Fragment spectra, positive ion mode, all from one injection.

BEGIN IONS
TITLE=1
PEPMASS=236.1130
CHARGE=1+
218.1211 34
218.1016 27
218.0812 25
190.0860 28
168.0654 26 C8H10NO3+
158.0810 26 C7H12NO3+
140.0708 23 C7H10NO2+
138.0547 24 C7H8NO2+
126.0553 100 C6H8NO2+
118.0502 28 C4H8NO3+
111.0445 24 C6H7O2+
98.0605 30 C5H8NO+
95.0498 24 C6H7O+
84.0452 29 C4H6NO+
END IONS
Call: C9H18NO6+; most likely C9H17NO6 as [M+H]+. No structure assigned. Likely class: Organooxygen compounds. tR 0.9 min.

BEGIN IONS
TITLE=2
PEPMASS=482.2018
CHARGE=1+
465.1775 60 C23H29O10+
447.1671 100 C23H27O9+
429.1509 77
419.1764 44
411.1380 26
401.1618 60 C22H25O7+
387.1442 26 C21H23O7+
383.1479 50
369.1323 26
365.1381 25
355.1540 44
341.1390 26 C20H21O5+
323.1275 26
309.1489 25 C20H21O3+
END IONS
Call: C23H32NO10+; most likely C23H28O10 as [M+NH4]+. No structure assigned. tR 5.0 min.

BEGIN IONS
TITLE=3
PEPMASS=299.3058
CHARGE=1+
299.3060 36 C18H39N2O+ precursor
282.2793 13 C18H36NO+
281.2668 14
281.1537 9
268.2636 100 C17H34NO+
264.2050 5
253.1594 7
239.1432 5
211.1122 4
191.0704 11
135.0441 4
109.1015 4
95.0861 6 C7H11+
81.0705 5 C6H9+
END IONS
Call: C18H39N2O+; most likely C18H38N2O as [M+H]+. No structure assigned. tR 9.6 min.

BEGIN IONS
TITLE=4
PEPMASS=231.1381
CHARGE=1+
231.1377 24 C15H19O2+ precursor
217.1436 64
185.1326 9 C14H17+
149.0962 23 C10H13O+
139.1118 100 C9H15O+
131.0857 13 C10H11+
121.1015 77 C9H13+
111.1172 12 C8H15+
107.0859 9 C8H11+
97.1017 12 C7H13+
97.0653 11 C6H9O+
95.0861 10 C7H11+
93.0704 19 C7H9+
81.0705 22 C6H9+
END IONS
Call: Ion formula C15H19O2+; adduct and structure open. tR 9.8 min.

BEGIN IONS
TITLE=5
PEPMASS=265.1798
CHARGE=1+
265.1803 77 C16H25O3+ precursor
247.1687 14
209.1172 29
191.1067 39 C12H15O2+
163.1121 17 C11H15O+
145.1013 14 C11H13+
141.0912 54 C8H13O2+
125.0964 19 C8H13O+
123.0807 92 C8H11O+
121.1015 20 C9H13+
107.0859 18 C8H11+
99.0808 19 C6H11O+
95.0860 100 C7H11+
81.0705 19 C6H9+
END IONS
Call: Level 3: related to the [M+H]+ ion of 1,7,7-Trimethyl-1,2,3,3a,5a,6,7,8-Octahydrocyclopenta[c]pentalene-4-Carboxylic Acid, CC1CCC2C(C(=O)O)=CC3CC(C)(C)CC132, with +CH2O (+30.0106 Da). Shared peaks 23, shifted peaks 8. Formula C16H24O3, [M+H]+. Treat the relationship as a lead only. tR 10.0 min.

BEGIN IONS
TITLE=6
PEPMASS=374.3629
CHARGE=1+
374.3631 100 C22H48NO3+ precursor
356.3532 4 C22H46NO2+
326.3422 36 C21H44NO+
245.1387 4
135.1168 2 C10H15+
122.0815 5 C4H12NO3+
119.0861 3 C9H11+
118.0867 4 C5H12NO2+
109.1015 3 C8H13+
107.0861 3 C8H11+
95.0861 4 C7H11+
91.0546 3 C7H7+
88.0764 12 C4H10NO+
81.0704 3 C6H9+
END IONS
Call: The ion is best explained as C22H48NO3+. tR 10.6 min.

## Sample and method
Source given for the study: environmental samples
Mass spectrometer: Q Exactive
Preparation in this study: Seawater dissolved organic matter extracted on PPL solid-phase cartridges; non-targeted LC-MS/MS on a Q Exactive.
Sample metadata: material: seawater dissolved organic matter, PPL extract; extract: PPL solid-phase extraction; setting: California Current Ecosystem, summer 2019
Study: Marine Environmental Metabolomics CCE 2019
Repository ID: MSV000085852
